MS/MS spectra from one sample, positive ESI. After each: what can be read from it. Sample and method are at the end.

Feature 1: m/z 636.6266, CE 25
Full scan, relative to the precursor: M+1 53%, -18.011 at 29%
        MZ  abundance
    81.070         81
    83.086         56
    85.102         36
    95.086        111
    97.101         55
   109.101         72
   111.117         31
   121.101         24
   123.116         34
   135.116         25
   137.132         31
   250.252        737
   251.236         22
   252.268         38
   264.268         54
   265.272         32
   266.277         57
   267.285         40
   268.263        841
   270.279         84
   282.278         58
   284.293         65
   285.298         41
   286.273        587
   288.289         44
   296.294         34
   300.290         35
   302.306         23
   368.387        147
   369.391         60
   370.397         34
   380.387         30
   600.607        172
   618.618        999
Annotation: C41H82NO3+; most likely C41H81NO3 as [M+H]+. No structure assigned. Class: Sphingolipids. tR 847 s.
Fragment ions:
- m/z 618.618 C41H80NO2+ (H2O lost)
- m/z 600.607 C41H78NO+ (2 H2O lost)
- m/z 288.289 C17H38NO2+
- m/z 282.278 C18H36NO+
- m/z 270.279 C17H36NO+
- m/z 268.263 C17H34NO+
- m/z 264.268 C18H34N+
- m/z 250.252 C17H32N+
- m/z 109.101 C8H13+
- m/z 97.101 C7H13+
- m/z 95.086 C7H11+
- m/z 83.086 C6H11+
- m/z 81.070 C6H9+

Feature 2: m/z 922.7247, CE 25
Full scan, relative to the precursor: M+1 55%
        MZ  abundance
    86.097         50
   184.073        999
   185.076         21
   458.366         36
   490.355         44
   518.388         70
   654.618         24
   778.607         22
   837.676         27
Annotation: Lipid: PC 46:4 (C54H100NO8P, [M+H]+). tR 848 s.
Fragment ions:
- m/z 184.073 C5H15NO4P+
- m/z 86.097 C5H12N+

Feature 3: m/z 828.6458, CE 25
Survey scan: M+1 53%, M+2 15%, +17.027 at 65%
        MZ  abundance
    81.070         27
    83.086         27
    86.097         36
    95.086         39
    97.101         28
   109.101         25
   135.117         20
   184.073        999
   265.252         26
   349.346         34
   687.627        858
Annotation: The ion is C47H91NO8P+. Class: Glycerophospholipids. tR 848 s.
Fragment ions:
- m/z 687.627 C45H83O4+
- m/z 184.073 C5H15NO4P+

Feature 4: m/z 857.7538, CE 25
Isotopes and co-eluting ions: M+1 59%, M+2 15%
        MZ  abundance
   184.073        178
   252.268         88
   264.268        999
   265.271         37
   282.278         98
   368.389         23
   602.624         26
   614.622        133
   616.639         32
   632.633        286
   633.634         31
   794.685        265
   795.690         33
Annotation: [M+NH4]+ of HexCer 44:1;O2, C50H97NO8. tR 850 s.
Fragment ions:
- m/z 632.633 C42H82NO2+
- m/z 264.268 C18H34N+
- m/z 252.268 C17H34N+
- m/z 184.073 C9H12O4+•

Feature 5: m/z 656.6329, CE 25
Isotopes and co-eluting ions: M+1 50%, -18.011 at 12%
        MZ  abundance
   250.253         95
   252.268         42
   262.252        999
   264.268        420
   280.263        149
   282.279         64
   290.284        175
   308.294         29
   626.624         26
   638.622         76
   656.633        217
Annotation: The ion is C44H82NO2+. tR 850 s.
Fragment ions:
- m/z 656.633 C44H82NO2+ (precursor)
- m/z 290.284 C20H36N+
- m/z 282.279 C18H36NO+
- m/z 280.263 C18H34NO+
- m/z 264.268 C18H34N+
- m/z 262.252 C18H32N+
- m/z 250.253 C17H32N+

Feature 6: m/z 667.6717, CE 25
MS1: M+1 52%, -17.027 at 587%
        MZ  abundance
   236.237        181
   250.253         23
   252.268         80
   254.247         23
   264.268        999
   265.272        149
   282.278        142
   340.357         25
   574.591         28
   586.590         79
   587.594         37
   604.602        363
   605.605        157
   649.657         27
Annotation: Ion C42H87N2O3+; neutral C42H83NO3, RDBE 2; structure open. tR 851 s.
Fragment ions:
- m/z 604.602 C40H78NO2+ (C2H9NO lost)
- m/z 282.278 C18H36NO+
- m/z 264.268 C18H34N+
- m/z 252.268 C17H34N+
- m/z 236.237 C16H30N+

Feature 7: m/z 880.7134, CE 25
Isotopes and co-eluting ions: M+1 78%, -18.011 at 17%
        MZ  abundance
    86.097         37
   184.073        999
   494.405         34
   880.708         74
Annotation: Level 3: PC O-44:4 | C52H98NO7P | [M+H]+. tR 851 s.
Fragment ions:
- m/z 880.708 C52H99NO7P+ (precursor)
- m/z 184.073 C5H15NO4P+

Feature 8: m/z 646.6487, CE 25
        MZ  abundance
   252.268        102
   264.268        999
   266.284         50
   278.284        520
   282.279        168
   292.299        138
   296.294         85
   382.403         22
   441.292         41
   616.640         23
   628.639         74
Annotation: C43H84NO2+; most likely C43H85NO3 as [M+H-H2O]+. No structure assigned. Class: Sphingolipids. tR 853 s.
Fragment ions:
- m/z 628.639 C43H82NO+ (H2O lost)
- m/z 296.294 C19H38NO+
- m/z 292.299 C20H38N+
- m/z 282.279 C18H36NO+
- m/z 278.284 C19H36N+
- m/z 266.284 C18H36N+
- m/z 264.268 C18H34N+
- m/z 252.268 C17H34N+

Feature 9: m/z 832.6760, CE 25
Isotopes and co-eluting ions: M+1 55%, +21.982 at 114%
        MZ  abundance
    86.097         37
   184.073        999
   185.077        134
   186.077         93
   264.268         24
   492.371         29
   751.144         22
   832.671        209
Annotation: Fragments are those of a phosphatidylcholine. Mass fits PC 39:0, C47H94NO8P, as [M+H]+. tR 854 s.
Fragment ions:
- m/z 832.671 C47H95NO8P+ (precursor)
- m/z 184.073 C5H15NO4P+

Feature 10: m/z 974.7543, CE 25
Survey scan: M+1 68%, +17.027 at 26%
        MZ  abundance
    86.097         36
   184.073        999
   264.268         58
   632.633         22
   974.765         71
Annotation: C58H105NO8P+; most likely C58H104NO8P as [M+H]+. No structure assigned. Class: Glycerophospholipids. tR 855 s.
Fragment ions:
- m/z 974.765 C58H105NO8P+ (precursor)
- m/z 264.268 C18H34N+
- m/z 184.073 C5H15NO4P+

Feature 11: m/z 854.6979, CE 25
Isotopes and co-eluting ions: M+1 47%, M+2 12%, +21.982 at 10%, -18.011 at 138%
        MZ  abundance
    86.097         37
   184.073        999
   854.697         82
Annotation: ether phosphatidylcholine; PC O-42:3; C50H96NO7P; [M+H]+. tR 857 s.
Fragment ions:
- m/z 854.697 C50H97NO7P+ (precursor)
- m/z 184.073 C5H15NO4P+

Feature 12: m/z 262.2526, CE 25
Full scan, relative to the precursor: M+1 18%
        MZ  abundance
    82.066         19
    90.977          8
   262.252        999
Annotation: The ion is C18H32N+. tR 860 s.
Fragment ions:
- m/z 262.252 C18H32N+ (precursor)
- m/z 82.066 C5H8N+

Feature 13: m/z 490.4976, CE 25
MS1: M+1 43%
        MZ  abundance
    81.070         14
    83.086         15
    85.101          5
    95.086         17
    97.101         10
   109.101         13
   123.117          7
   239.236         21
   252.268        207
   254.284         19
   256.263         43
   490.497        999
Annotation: Formula only (level 4): ion C33H64NO+; adduct uncertain. tR 863 s.
Fragment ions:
- m/z 490.497 C33H64NO+ (precursor)
- m/z 256.263 C16H34NO+
- m/z 254.284 C17H36N+
- m/z 252.268 C17H34N+
- m/z 109.101 C8H13+
- m/z 97.101 C7H13+
- m/z 95.086 C7H11+
- m/z 83.086 C6H11+
- m/z 81.070 C6H9+

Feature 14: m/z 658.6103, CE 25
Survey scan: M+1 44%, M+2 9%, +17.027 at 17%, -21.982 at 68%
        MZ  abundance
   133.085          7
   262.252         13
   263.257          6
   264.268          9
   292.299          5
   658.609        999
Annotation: [M+Na]+ of Cer 41:1;O2, C41H81NO3. This ion alone may not settle the call. tR 867 s.
Fragment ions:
- m/z 658.609 C41H81NNaO3+ (precursor)
- m/z 292.299 C18H39NNa+
- m/z 262.252 C18H32N+

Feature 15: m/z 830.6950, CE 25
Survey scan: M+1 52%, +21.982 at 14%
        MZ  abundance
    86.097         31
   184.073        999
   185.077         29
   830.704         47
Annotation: [M+H]+ of PC O-40:1, C48H96NO7P. tR 869 s.
Fragment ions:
- m/z 830.704 C48H97NO7P+ (precursor)
- m/z 184.073 C5H15NO4P+

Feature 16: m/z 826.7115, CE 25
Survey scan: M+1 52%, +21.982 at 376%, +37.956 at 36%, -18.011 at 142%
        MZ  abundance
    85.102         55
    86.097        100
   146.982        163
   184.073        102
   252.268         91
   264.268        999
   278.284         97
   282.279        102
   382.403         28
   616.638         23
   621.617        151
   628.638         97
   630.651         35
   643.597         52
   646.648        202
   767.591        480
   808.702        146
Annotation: HexCer 18:1;O2/25:0, C49H95NO8, [M+H]+; hexosylceramide by its class-specific fragments. tR 870 s.
Fragment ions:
- m/z 808.702 C49H94NO7+ (H2O lost)
- m/z 646.648 C43H84NO2+
- m/z 628.638 C43H82NO+
- m/z 621.617 C41H81O3+
- m/z 282.279 C18H36NO+
- m/z 278.284 C19H36N+
- m/z 264.268 C18H34N+
- m/z 252.268 C17H34N+
- m/z 85.102 C6H13+

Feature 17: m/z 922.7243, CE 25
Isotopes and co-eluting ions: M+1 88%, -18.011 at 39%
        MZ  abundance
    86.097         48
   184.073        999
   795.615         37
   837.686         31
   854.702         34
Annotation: PC 46:4, C54H100NO8P, [M+H]+; phosphatidylcholine by its class-specific fragments. tR 870 s.
Fragment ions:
- m/z 184.073 C5H15NO4P+
- m/z 86.097 C5H12N+

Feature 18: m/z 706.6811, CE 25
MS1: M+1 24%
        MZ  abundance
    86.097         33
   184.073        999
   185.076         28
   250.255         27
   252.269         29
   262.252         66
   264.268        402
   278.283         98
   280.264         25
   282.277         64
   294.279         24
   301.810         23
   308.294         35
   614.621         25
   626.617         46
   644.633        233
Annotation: No annotation. tR 874 s.

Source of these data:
Source: Homo sapiens
Mass spectrometer: ABI Sciex 6600 TripleTOF
Study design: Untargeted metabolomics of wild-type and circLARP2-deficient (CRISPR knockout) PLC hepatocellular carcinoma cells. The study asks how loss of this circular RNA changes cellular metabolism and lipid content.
Genotype: wild type
Strain: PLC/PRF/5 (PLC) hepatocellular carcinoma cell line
Material: Cultured cells
Sample: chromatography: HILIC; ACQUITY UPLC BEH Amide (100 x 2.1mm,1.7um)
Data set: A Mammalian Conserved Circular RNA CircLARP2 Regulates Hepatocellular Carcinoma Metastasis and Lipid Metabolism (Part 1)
